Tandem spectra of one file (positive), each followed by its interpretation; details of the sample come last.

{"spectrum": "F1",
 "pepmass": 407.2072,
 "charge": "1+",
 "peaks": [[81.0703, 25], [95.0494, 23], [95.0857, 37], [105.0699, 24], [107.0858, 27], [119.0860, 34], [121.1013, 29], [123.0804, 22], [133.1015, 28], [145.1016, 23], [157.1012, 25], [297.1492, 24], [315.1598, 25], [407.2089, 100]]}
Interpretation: Ion C22H31O7+, likely [M+H]+ of C22H30O7; structure open. Class: Prenol lipids. Estimated probability 0.83. It comes off at 9.6 min.
Fragment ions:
- 407.2089 C22H31O7+ (precursor)
- 315.1598 C19H23O4+ (loss of C3H8O3)
- 297.1492 C19H21O3+
- 157.1012 C12H13+
- 145.1016 C11H13+
- 133.1015 C10H13+
- 123.0804 C8H11O+
- 121.1013 C9H13+
- 119.0860 C9H11+
- 107.0858 C8H11+
- 105.0699 C8H9+
- 95.0857 C7H11+
- 95.0494 C6H7O+
- 81.0703 C6H9+

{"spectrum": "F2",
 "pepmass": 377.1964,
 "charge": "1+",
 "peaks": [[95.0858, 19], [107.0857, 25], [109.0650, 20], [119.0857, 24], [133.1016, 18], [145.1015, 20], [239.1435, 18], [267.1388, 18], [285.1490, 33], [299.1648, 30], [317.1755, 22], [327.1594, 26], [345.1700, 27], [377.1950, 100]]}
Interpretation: Composition C21H29O6+; not identified further. Class: Prenol lipids. Estimated probability 1.00. It comes off at 9.6 min.
Fragment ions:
- 377.1950 C21H29O6+ (precursor)
- 345.1700 C20H25O5+ (loss of CH4O)
- 327.1594 C20H23O4+ (loss of CH6O2)
- 317.1755 C19H25O4+ (loss of C2H4O2)
- 299.1648 C19H23O3+ (loss of C2H6O3)
- 285.1490 C18H21O3+ (loss of C3H8O3)
- 267.1388 C18H19O2+
- 239.1435 C17H19O+
- 145.1015 C11H13+
- 133.1016 C10H13+
- 119.0857 C9H11+
- 109.0650 C7H9O+
- 107.0857 C8H11+
- 95.0858 C7H11+

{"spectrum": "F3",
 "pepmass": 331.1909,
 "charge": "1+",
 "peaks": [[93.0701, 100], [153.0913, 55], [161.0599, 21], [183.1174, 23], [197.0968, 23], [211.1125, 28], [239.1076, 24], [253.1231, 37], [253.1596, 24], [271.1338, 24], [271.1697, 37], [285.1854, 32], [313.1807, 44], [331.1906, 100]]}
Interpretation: Composition C20H27O4+; not identified further. Estimated probability 1.00. It comes off at 9.6 min.
Fragment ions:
- 331.1906 C20H27O4+ (precursor)
- 313.1807 C20H25O3+ (loss of H2O)
- 285.1854 C19H25O2+ (loss of CH2O2)
- 271.1697 C18H23O2+ (loss of C2H4O2)
- 271.1338 C17H19O3+ (loss of C3H8O)
- 253.1596 C18H21O+ (loss of C2H6O3)
- 253.1231 C17H17O2+ (loss of C3H10O2)
- 211.1125 C15H15O+
- 197.0968 C14H13O+
- 183.1174 C14H15+
- 161.0599 C10H9O2+
- 153.0913 C9H13O2+
- 93.0701 C7H9+

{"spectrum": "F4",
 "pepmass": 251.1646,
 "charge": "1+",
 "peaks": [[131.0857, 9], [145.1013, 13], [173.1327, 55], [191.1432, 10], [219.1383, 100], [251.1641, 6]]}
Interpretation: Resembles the [M+H]+ spectrum of Methyl jasmonate (CCC=CCC1C(=O)CCC1CC(=O)OC, m/z 225.1485); the precursor differs by +C2H2. 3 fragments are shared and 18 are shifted. Ion C15H23O3+, neutral C15H22O3. The link is tentative. It comes off at 9.6 min.
Fragment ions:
- 251.1641 C15H23O3+ (precursor)
- 219.1383 C14H19O2+ (loss of CH4O)
- 191.1432 C13H19O+ (loss of C2H4O2)
- 173.1327 C13H17+ (loss of C2H6O3)
- 145.1013 C11H13+
- 131.0857 C10H11+

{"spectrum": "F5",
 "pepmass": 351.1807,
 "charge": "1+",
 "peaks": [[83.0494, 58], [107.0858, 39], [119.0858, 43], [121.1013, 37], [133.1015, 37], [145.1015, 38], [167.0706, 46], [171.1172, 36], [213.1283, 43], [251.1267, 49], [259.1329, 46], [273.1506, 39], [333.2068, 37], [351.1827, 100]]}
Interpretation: Composition C19H27O6+; not identified further. Estimated probability 0.97. It comes off at 9.6 min.
Fragment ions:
- 351.1827 C19H27O6+ (precursor)
- 259.1329 C16H19O3+ (loss of C3H8O3)
- 213.1283 C15H17O+
- 171.1172 C13H15+
- 167.0706 C9H11O3+
- 145.1015 C11H13+
- 133.1015 C10H13+
- 121.1013 C9H13+
- 119.0858 C9H11+
- 107.0858 C8H11+
- 83.0494 C5H7O+

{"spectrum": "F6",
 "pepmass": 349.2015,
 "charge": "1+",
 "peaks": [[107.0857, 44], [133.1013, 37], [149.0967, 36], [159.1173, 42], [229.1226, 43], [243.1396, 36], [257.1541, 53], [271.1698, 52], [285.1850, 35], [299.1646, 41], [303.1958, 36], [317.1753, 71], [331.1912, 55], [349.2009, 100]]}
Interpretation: Composition C20H29O5+; not identified further. Estimated probability 1.00. It comes off at 9.6 min.
Fragment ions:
- 349.2009 C20H29O5+ (precursor)
- 331.1912 C20H27O4+ (loss of H2O)
- 317.1753 C19H25O4+ (loss of CH4O)
- 303.1958 C19H27O3+ (loss of CH2O2)
- 299.1646 C19H23O3+ (loss of CH6O2)
- 285.1850 C19H25O2+ (loss of CH2O2 + H2O)
- 271.1698 C18H23O2+ (loss of C2H6O3)
- 257.1541 C17H21O2+ (loss of C3H8O3)
- 229.1226 C15H17O2+
- 159.1173 C12H15+
- 149.0967 C10H13O+
- 133.1013 C10H13+
- 107.0857 C8H11+

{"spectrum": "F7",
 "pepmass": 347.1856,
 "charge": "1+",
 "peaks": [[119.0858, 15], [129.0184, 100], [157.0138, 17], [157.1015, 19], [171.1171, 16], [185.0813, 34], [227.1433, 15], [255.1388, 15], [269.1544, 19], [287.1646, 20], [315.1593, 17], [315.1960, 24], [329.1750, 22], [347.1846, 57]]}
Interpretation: Composition C20H27O5+; not identified further. Estimated probability 1.00. It comes off at 9.6 min.
Fragment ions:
- 347.1846 C20H27O5+ (precursor)
- 329.1750 C20H25O4+ (loss of H2O)
- 315.1593 C19H23O4+ (loss of CH4O)
- 287.1646 C18H23O3+ (loss of C2H4O2)
- 269.1544 C18H21O2+ (loss of C2H6O3)
- 255.1388 C17H19O2+ (loss of C3H8O3)
- 227.1433 C16H19O+
- 185.0813 C9H13O4+
- 171.1171 C13H15+
- 157.1015 C12H13+
- 157.0138 C6H5O5+
- 129.0184 C5H5O4+
- 119.0858 C9H11+

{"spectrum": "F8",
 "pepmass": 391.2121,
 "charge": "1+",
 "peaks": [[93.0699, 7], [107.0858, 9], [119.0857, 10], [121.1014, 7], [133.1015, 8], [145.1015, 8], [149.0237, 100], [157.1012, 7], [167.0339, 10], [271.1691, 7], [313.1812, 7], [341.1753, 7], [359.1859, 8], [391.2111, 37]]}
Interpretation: Composition C22H31O6+; not identified further. Estimated probability 1.00. It comes off at 9.6 min.
Fragment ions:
- 391.2111 C22H31O6+ (precursor)
- 359.1859 C21H27O5+ (loss of CH4O)
- 341.1753 C21H25O4+ (loss of CH6O2)
- 313.1812 C20H25O3+ (loss of C2H6O3)
- 271.1691 C18H23O2+
- 167.0339 C8H7O4+
- 157.1012 C12H13+
- 149.0237 C8H5O3+
- 145.1015 C11H13+
- 133.1015 C10H13+
- 121.1014 C9H13+
- 119.0857 C9H11+
- 107.0858 C8H11+
- 93.0699 C7H9+

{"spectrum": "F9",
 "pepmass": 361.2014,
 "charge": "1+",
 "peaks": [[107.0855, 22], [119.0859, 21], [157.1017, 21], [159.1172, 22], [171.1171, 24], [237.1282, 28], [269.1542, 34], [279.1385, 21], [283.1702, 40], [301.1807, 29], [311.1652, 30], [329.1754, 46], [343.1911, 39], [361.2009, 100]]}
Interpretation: Composition C21H29O5+; not identified further. Estimated probability 1.00. It comes off at 9.6 min.
Fragment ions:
- 361.2009 C21H29O5+ (precursor)
- 343.1911 C21H27O4+ (loss of H2O)
- 329.1754 C20H25O4+ (loss of CH4O)
- 311.1652 C20H23O3+ (loss of CH6O2)
- 301.1807 C19H25O3+ (loss of C2H4O2)
- 283.1702 C19H23O2+ (loss of C2H6O3)
- 279.1385 C19H19O2+ (loss of C2H10O3)
- 269.1542 C18H21O2+ (loss of C3H8O3)
- 171.1171 C13H15+
- 159.1172 C12H15+
- 157.1017 C12H13+
- 119.0859 C9H11+
- 107.0855 C8H11+

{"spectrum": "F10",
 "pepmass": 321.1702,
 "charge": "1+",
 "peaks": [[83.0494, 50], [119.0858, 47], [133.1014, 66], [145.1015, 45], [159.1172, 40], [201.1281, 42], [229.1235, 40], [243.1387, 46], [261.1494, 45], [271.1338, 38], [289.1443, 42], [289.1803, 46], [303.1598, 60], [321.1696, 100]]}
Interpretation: Ion C18H25O5+, likely [M+H]+ of C18H24O5; structure open. Estimated probability 0.86. It comes off at 9.7 min.
Fragment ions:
- 321.1696 C18H25O5+ (precursor)
- 303.1598 C18H23O4+ (loss of H2O)
- 289.1443 C17H21O4+ (loss of CH4O)
- 271.1338 C17H19O3+ (loss of CH6O2)
- 261.1494 C16H21O3+ (loss of C2H4O2)
- 243.1387 C16H19O2+ (loss of C2H6O3)
- 229.1235 C15H17O2+ (loss of C3H8O3)
- 201.1281 C14H17O+
- 159.1172 C12H15+
- 145.1015 C11H13+
- 133.1014 C10H13+
- 119.0858 C9H11+
- 83.0494 C5H7O+

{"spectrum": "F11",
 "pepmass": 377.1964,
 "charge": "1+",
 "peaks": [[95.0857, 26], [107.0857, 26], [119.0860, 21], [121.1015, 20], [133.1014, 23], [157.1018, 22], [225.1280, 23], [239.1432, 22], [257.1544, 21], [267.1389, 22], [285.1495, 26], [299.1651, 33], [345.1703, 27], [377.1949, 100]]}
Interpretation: Ion C21H29O6+, likely [M+H]+ of C21H28O6; structure open. Class: Prenol lipids. Estimated probability 0.83. It comes off at 9.7 min.
Fragment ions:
- 377.1949 C21H29O6+ (precursor)
- 345.1703 C20H25O5+ (loss of CH4O)
- 299.1651 C19H23O3+ (loss of C2H6O3)
- 285.1495 C18H21O3+ (loss of C3H8O3)
- 267.1389 C18H19O2+
- 257.1544 C17H21O2+
- 239.1432 C17H19O+
- 225.1280 C16H17O+
- 157.1018 C12H13+
- 133.1014 C10H13+
- 121.1015 C9H13+
- 119.0860 C9H11+
- 107.0857 C8H11+
- 95.0857 C7H11+

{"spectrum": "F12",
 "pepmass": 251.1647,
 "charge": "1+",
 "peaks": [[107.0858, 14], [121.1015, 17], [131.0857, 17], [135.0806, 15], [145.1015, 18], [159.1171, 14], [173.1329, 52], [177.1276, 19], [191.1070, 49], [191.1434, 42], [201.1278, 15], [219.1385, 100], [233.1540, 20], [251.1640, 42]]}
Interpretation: Level 3: related to the [M+H]+ ion of Methyl jasmonate, CCC=CCC1C(=O)CCC1CC(=O)OC, with +C2H2 (+26.0157 Da). 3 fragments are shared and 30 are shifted. Ion C15H23O3+, neutral C15H22O3. Reads as C2H2 more (two carbons and a double bond). The link is tentative. It comes off at 9.7 min.
Fragment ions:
- 251.1640 C15H23O3+ (precursor)
- 233.1540 C15H21O2+ (loss of H2O)
- 219.1385 C14H19O2+ (loss of CH4O)
- 201.1278 C14H17O+ (loss of CH6O2)
- 191.1434 C13H19O+ (loss of C2H4O2)
- 191.1070 C12H15O2+ (loss of C3H8O)
- 177.1276 C12H17O+ (loss of C3H6O2)
- 173.1329 C13H17+ (loss of C2H6O3)
- 159.1171 C12H15+ (loss of C3H8O3)
- 145.1015 C11H13+
- 135.0806 C9H11O+
- 131.0857 C10H11+
- 121.1015 C9H13+
- 107.0858 C8H11+

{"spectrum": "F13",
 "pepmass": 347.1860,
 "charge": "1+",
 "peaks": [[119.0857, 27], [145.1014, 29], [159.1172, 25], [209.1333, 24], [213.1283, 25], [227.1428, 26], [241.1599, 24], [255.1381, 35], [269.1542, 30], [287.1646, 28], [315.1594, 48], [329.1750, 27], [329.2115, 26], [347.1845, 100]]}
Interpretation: Composition C20H27O5+; not identified further. Estimated probability 1.00. It comes off at 9.7 min.
Fragment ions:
- 347.1845 C20H27O5+ (precursor)
- 329.1750 C20H25O4+ (loss of H2O)
- 315.1594 C19H23O4+ (loss of CH4O)
- 287.1646 C18H23O3+ (loss of C2H4O2)
- 269.1542 C18H21O2+ (loss of C2H6O3)
- 255.1381 C17H19O2+ (loss of C3H8O3)
- 241.1599 C17H21O+
- 227.1428 C16H19O+
- 213.1283 C15H17O+
- 209.1333 C16H17+
- 159.1172 C12H15+
- 145.1014 C11H13+
- 119.0857 C9H11+

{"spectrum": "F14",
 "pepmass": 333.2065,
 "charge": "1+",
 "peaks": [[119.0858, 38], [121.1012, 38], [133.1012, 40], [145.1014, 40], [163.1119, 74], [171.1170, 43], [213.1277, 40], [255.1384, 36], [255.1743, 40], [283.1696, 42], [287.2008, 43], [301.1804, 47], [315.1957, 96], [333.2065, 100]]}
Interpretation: Composition C20H29O4+; not identified further. Estimated probability 1.00. It comes off at 9.8 min.
Fragment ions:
- 333.2065 C20H29O4+ (precursor)
- 315.1957 C20H27O3+ (loss of H2O)
- 301.1804 C19H25O3+ (loss of CH4O)
- 287.2008 C19H27O2+ (loss of CH2O2)
- 283.1696 C19H23O2+ (loss of CH6O2)
- 255.1743 C18H23O+ (loss of C2H6O3)
- 255.1384 C17H19O2+ (loss of C3H10O2)
- 213.1277 C15H17O+
- 171.1170 C13H15+
- 163.1119 C11H15O+
- 145.1014 C11H13+
- 133.1012 C10H13+
- 121.1012 C9H13+
- 119.0858 C9H11+

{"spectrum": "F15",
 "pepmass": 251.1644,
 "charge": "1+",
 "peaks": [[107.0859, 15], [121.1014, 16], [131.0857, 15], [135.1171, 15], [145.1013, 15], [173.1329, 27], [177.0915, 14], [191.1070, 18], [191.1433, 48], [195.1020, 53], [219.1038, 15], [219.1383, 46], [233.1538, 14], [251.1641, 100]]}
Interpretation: Ion C15H23O3+, likely [M+H]+ of C15H22O3; structure open. Estimated probability 0.95. It comes off at 9.8 min.
Fragment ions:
- 251.1641 C15H23O3+ (precursor)
- 233.1538 C15H21O2+ (loss of H2O)
- 219.1383 C14H19O2+ (loss of CH4O)
- 195.1020 C11H15O3+ (loss of C4H8)
- 191.1433 C13H19O+ (loss of C2H4O2)
- 191.1070 C12H15O2+ (loss of C3H8O)
- 177.0915 C11H13O2+ (loss of C4H10O)
- 173.1329 C13H17+ (loss of C2H6O3)
- 145.1013 C11H13+
- 135.1171 C10H15+
- 131.0857 C10H11+
- 121.1014 C9H13+
- 107.0859 C8H11+

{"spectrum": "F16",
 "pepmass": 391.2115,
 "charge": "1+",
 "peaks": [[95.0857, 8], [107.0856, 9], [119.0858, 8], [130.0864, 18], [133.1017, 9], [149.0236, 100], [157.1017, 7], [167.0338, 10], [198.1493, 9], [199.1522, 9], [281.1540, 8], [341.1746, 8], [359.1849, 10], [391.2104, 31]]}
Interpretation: Composition C22H31O6+; not identified further. Estimated probability 0.98. It comes off at 9.8 min.
Fragment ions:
- 391.2104 C22H31O6+ (precursor)
- 359.1849 C21H27O5+ (loss of CH4O)
- 341.1746 C21H25O4+ (loss of CH6O2)
- 281.1540 C19H21O2+
- 167.0338 C8H7O4+
- 157.1017 C12H13+
- 149.0236 C8H5O3+
- 133.1017 C10H13+
- 119.0858 C9H11+
- 107.0856 C8H11+
- 95.0857 C7H11+

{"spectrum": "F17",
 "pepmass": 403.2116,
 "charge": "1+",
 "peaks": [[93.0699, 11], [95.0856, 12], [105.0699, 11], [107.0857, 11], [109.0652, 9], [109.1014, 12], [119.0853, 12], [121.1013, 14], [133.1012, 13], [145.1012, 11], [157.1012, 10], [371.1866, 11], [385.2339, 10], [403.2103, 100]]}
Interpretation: Composition C23H31O6+; not identified further. Estimated probability 0.96. It comes off at 9.8 min.
Fragment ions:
- 403.2103 C23H31O6+ (precursor)
- 371.1866 C22H27O5+ (loss of CH4O)
- 157.1012 C12H13+
- 145.1012 C11H13+
- 133.1012 C10H13+
- 121.1013 C9H13+
- 119.0853 C9H11+
- 109.1014 C8H13+
- 109.0652 C7H9O+
- 107.0857 C8H11+
- 105.0699 C8H9+
- 95.0856 C7H11+
- 93.0699 C7H9+

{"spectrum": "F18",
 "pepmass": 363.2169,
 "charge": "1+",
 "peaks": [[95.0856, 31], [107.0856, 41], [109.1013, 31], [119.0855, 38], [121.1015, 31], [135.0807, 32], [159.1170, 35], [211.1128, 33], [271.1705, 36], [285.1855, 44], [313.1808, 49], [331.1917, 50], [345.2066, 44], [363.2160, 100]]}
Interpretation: Composition C21H31O5+; not identified further. Estimated probability 1.00. It comes off at 9.9 min.
Fragment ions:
- 363.2160 C21H31O5+ (precursor)
- 345.2066 C21H29O4+ (loss of H2O)
- 331.1917 C20H27O4+ (loss of CH4O)
- 313.1808 C20H25O3+ (loss of CH6O2)
- 285.1855 C19H25O2+ (loss of C2H6O3)
- 271.1705 C18H23O2+ (loss of C3H8O3)
- 159.1170 C12H15+
- 135.0807 C9H11O+
- 121.1015 C9H13+
- 119.0855 C9H11+
- 109.1013 C8H13+
- 107.0856 C8H11+
- 95.0856 C7H11+

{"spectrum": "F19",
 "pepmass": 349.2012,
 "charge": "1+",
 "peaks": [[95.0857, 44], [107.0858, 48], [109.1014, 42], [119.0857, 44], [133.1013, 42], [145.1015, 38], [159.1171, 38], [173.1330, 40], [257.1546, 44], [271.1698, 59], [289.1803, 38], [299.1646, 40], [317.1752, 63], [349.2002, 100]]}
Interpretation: Composition C20H29O5+; not identified further. Estimated probability 1.00. It comes off at 9.9 min.
Fragment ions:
- 349.2002 C20H29O5+ (precursor)
- 317.1752 C19H25O4+ (loss of CH4O)
- 299.1646 C19H23O3+ (loss of CH6O2)
- 289.1803 C18H25O3+ (loss of C2H4O2)
- 271.1698 C18H23O2+ (loss of C2H6O3)
- 257.1546 C17H21O2+ (loss of C3H8O3)
- 173.1330 C13H17+
- 159.1171 C12H15+
- 145.1015 C11H13+
- 133.1013 C10H13+
- 119.0857 C9H11+
- 109.1014 C8H13+
- 107.0858 C8H11+
- 95.0857 C7H11+

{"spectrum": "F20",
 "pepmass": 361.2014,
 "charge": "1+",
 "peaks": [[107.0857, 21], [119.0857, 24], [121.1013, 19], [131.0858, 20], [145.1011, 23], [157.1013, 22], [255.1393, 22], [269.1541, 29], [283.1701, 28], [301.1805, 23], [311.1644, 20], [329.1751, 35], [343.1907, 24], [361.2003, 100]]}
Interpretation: Composition C21H29O5+; not identified further. Estimated probability 1.00. It comes off at 9.9 min.
Fragment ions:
- 361.2003 C21H29O5+ (precursor)
- 343.1907 C21H27O4+ (loss of H2O)
- 329.1751 C20H25O4+ (loss of CH4O)
- 311.1644 C20H23O3+ (loss of CH6O2)
- 301.1805 C19H25O3+ (loss of C2H4O2)
- 283.1701 C19H23O2+ (loss of C2H6O3)
- 269.1541 C18H21O2+ (loss of C3H8O3)
- 255.1393 C17H19O2+
- 157.1013 C12H13+
- 145.1011 C11H13+
- 131.0858 C10H11+
- 121.1013 C9H13+
- 119.0857 C9H11+
- 107.0857 C8H11+

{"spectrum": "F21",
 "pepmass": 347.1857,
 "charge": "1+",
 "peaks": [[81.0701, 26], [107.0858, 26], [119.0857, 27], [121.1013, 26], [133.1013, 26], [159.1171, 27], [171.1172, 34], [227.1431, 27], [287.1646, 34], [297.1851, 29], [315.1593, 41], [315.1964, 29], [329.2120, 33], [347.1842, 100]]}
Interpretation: Composition C20H27O5+; not identified further. Estimated probability 1.00. It comes off at 9.9 min.
Fragment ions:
- 347.1842 C20H27O5+ (precursor)
- 315.1593 C19H23O4+ (loss of CH4O)
- 287.1646 C18H23O3+ (loss of C2H4O2)
- 227.1431 C16H19O+
- 171.1172 C13H15+
- 159.1171 C12H15+
- 133.1013 C10H13+
- 121.1013 C9H13+
- 119.0857 C9H11+
- 107.0858 C8H11+
- 81.0701 C6H9+

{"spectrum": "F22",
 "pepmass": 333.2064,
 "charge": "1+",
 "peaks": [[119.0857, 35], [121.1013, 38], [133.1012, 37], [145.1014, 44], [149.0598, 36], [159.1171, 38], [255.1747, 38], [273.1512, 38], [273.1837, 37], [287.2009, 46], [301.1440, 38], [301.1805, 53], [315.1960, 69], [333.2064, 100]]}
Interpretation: Composition C20H29O4+; not identified further. Estimated probability 0.99. It comes off at 10.0 min.
Fragment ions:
- 333.2064 C20H29O4+ (precursor)
- 315.1960 C20H27O3+ (loss of H2O)
- 301.1805 C19H25O3+ (loss of CH4O)
- 287.2009 C19H27O2+ (loss of CH2O2)
- 255.1747 C18H23O+ (loss of C2H6O3)
- 159.1171 C12H15+
- 149.0598 C9H9O2+
- 145.1014 C11H13+
- 133.1012 C10H13+
- 121.1013 C9H13+
- 119.0857 C9H11+

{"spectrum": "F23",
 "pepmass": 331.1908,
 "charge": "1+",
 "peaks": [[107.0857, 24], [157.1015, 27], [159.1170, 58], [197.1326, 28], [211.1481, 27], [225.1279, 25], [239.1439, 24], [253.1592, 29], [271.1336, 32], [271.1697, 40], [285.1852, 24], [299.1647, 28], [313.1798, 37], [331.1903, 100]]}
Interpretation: Composition C20H27O4+; not identified further. Estimated probability 1.00. It comes off at 10.0 min.
Fragment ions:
- 331.1903 C20H27O4+ (precursor)
- 313.1798 C20H25O3+ (loss of H2O)
- 299.1647 C19H23O3+ (loss of CH4O)
- 285.1852 C19H25O2+ (loss of CH2O2)
- 271.1697 C18H23O2+ (loss of C2H4O2)
- 271.1336 C17H19O3+ (loss of C3H8O)
- 253.1592 C18H21O+ (loss of C2H6O3)
- 239.1439 C17H19O+ (loss of C3H8O3)
- 225.1279 C16H17O+
- 211.1481 C16H19+
- 197.1326 C15H17+
- 159.1170 C12H15+
- 157.1015 C12H13+
- 107.0857 C8H11+

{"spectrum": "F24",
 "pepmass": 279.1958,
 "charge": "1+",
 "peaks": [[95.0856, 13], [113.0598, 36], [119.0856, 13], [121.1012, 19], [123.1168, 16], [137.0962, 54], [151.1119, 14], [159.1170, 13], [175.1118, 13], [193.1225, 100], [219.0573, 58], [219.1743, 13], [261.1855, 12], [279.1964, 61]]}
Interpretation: Composition C17H27O3+; not identified further. Estimated probability 0.98. It comes off at 10.0 min.
Fragment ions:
- 279.1964 C17H27O3+ (precursor)
- 261.1855 C17H25O2+ (loss of H2O)
- 219.1743 C15H23O+ (loss of C2H4O2)
- 193.1225 C12H17O2+ (loss of C5H10O)
- 175.1118 C12H15O+
- 159.1170 C12H15+
- 151.1119 C10H15O+
- 137.0962 C9H13O+
- 123.1168 C9H15+
- 121.1012 C9H13+
- 119.0856 C9H11+
- 113.0598 C6H9O2+
- 95.0856 C7H11+

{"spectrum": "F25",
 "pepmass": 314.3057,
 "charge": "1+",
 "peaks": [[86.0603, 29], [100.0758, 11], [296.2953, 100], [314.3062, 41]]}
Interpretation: Ion C19H40NO2+, likely [M+H]+ of C19H39NO2; structure open. Estimated probability 0.89. It comes off at 10.0 min.
Fragment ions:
- 314.3062 C19H40NO2+ (precursor)
- 296.2953 C19H38NO+ (loss of H2O)
- 100.0758 C5H10NO+
- 86.0603 C4H8NO+

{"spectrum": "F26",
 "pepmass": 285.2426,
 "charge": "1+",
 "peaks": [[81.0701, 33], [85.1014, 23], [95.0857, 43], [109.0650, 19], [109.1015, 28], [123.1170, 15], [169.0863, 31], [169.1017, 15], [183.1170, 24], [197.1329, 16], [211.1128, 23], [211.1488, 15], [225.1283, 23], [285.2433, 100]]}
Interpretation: Composition C17H33O3+; not identified further. Estimated probability 1.00. It comes off at 10.0 min.
Fragment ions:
- 285.2433 C17H33O3+ (precursor)
- 123.1170 C9H15+
- 109.1015 C8H13+
- 109.0650 C7H9O+
- 95.0857 C7H11+
- 85.1014 C6H13+
- 81.0701 C6H9+

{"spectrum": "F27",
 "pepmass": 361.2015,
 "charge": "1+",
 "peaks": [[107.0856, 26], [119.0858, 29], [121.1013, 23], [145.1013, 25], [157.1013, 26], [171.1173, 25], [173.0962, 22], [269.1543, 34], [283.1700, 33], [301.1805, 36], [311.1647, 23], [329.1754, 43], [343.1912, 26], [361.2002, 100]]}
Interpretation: Composition C21H29O5+; not identified further. Estimated probability 1.00. It comes off at 10.0 min.
Fragment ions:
- 361.2002 C21H29O5+ (precursor)
- 343.1912 C21H27O4+ (loss of H2O)
- 329.1754 C20H25O4+ (loss of CH4O)
- 311.1647 C20H23O3+ (loss of CH6O2)
- 301.1805 C19H25O3+ (loss of C2H4O2)
- 283.1700 C19H23O2+ (loss of C2H6O3)
- 269.1543 C18H21O2+ (loss of C3H8O3)
- 173.0962 C12H13O+
- 171.1173 C13H15+
- 157.1013 C12H13+
- 145.1013 C11H13+
- 121.1013 C9H13+
- 119.0858 C9H11+
- 107.0856 C8H11+

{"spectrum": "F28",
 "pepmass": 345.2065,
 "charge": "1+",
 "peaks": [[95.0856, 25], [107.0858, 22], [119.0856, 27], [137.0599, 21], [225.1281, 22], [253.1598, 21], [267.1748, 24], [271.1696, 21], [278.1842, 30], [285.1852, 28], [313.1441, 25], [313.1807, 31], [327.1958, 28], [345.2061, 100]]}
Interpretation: Composition C21H29O4+; not identified further. Estimated probability 1.00. It comes off at 10.0 min.
Fragment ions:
- 345.2061 C21H29O4+ (precursor)
- 327.1958 C21H27O3+ (loss of H2O)
- 313.1807 C20H25O3+ (loss of CH4O)
- 285.1852 C19H25O2+ (loss of C2H4O2)
- 271.1696 C18H23O2+ (loss of C3H6O2)
- 267.1748 C19H23O+ (loss of C2H6O3)
- 253.1598 C18H21O+ (loss of C3H8O3)
- 225.1281 C16H17O+
- 137.0599 C8H9O2+
- 119.0856 C9H11+
- 107.0858 C8H11+
- 95.0856 C7H11+

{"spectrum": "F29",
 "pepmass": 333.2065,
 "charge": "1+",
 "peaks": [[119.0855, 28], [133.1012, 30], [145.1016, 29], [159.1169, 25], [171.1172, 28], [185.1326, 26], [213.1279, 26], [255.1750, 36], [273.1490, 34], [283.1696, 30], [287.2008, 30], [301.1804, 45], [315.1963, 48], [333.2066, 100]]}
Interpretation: Composition C20H29O4+; not identified further. Estimated probability 1.00. It comes off at 10.1 min.
Fragment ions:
- 333.2066 C20H29O4+ (precursor)
- 315.1963 C20H27O3+ (loss of H2O)
- 301.1804 C19H25O3+ (loss of CH4O)
- 287.2008 C19H27O2+ (loss of CH2O2)
- 283.1696 C19H23O2+ (loss of CH6O2)
- 273.1490 C17H21O3+ (loss of C3H8O)
- 255.1750 C18H23O+ (loss of C2H6O3)
- 213.1279 C15H17O+
- 185.1326 C14H17+
- 171.1172 C13H15+
- 159.1169 C12H15+
- 145.1016 C11H13+
- 133.1012 C10H13+
- 119.0855 C9H11+

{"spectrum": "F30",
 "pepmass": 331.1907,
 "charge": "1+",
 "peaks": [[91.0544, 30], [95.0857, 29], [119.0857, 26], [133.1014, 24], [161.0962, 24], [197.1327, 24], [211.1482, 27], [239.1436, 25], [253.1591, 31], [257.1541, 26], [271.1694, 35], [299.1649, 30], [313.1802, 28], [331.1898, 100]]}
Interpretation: Composition C20H27O4+; not identified further. Estimated probability 1.00. It comes off at 10.1 min.
Fragment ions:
- 331.1898 C20H27O4+ (precursor)
- 313.1802 C20H25O3+ (loss of H2O)
- 299.1649 C19H23O3+ (loss of CH4O)
- 271.1694 C18H23O2+ (loss of C2H4O2)
- 257.1541 C17H21O2+ (loss of C3H6O2)
- 253.1591 C18H21O+ (loss of C2H6O3)
- 239.1436 C17H19O+ (loss of C3H8O3)
- 211.1482 C16H19+
- 197.1327 C15H17+
- 161.0962 C11H13O+
- 133.1014 C10H13+
- 119.0857 C9H11+
- 95.0857 C7H11+
- 91.0544 C7H7+

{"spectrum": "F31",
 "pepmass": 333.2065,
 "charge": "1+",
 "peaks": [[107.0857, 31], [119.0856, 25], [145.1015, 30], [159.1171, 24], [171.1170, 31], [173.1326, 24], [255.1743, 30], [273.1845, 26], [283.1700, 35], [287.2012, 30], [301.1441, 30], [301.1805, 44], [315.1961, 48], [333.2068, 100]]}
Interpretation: Composition C20H29O4+; not identified further. Estimated probability 0.99. It comes off at 10.2 min.
Fragment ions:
- 333.2068 C20H29O4+ (precursor)
- 315.1961 C20H27O3+ (loss of H2O)
- 301.1805 C19H25O3+ (loss of CH4O)
- 287.2012 C19H27O2+ (loss of CH2O2)
- 283.1700 C19H23O2+ (loss of CH6O2)
- 273.1845 C18H25O2+ (loss of C2H4O2)
- 255.1743 C18H23O+ (loss of C2H6O3)
- 173.1326 C13H17+
- 171.1170 C13H15+
- 159.1171 C12H15+
- 145.1015 C11H13+
- 119.0856 C9H11+
- 107.0857 C8H11+

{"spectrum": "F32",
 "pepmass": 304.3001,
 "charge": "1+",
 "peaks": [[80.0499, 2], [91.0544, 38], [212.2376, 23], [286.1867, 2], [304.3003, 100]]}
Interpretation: Benzododecinium, CCCCCCCCCCCC[N+](C)(C)Cc1ccccc1 or a close isomer (C21H38N, [M]+). Class: Benzene and substituted derivatives. Estimated probability 0.93. It comes off at 10.2 min.
Possible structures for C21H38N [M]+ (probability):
- 0.93 Benzododecinium, CCCCCCCCCCCC[N+](C)(C)Cc1ccccc1
- 0.07 not listed
Fragment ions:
- 304.3003 C21H38N+ (precursor)
- 212.2376 C14H30N+ (loss of C7H8)
- 91.0544 C7H7+
- 80.0499 C5H6N+

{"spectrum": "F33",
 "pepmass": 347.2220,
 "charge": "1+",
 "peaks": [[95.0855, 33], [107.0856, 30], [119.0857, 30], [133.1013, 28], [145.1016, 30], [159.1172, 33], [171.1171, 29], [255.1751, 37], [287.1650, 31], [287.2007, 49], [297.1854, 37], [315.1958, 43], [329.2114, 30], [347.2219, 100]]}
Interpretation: Composition C21H31O4+; not identified further. Estimated probability 0.99. It comes off at 10.2 min.
Fragment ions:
- 347.2219 C21H31O4+ (precursor)
- 329.2114 C21H29O3+ (loss of H2O)
- 315.1958 C20H27O3+ (loss of CH4O)
- 297.1854 C20H25O2+ (loss of CH6O2)
- 287.2007 C19H27O2+ (loss of C2H4O2)
- 287.1650 C18H23O3+ (loss of C3H8O)
- 255.1751 C18H23O+ (loss of C3H8O3)
- 171.1171 C13H15+
- 159.1172 C12H15+
- 145.1016 C11H13+
- 133.1013 C10H13+
- 119.0857 C9H11+
- 107.0856 C8H11+
- 95.0855 C7H11+

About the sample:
Source given for the study: environmental samples
Acquired on: Q Exactive
Preparation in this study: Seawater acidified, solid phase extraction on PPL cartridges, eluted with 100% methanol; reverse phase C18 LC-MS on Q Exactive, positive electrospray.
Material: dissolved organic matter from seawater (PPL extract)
Extract: solid phase extraction (PPL), methanol
Method: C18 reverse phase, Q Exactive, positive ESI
Data set: Lab ETNP 2017 and 2018
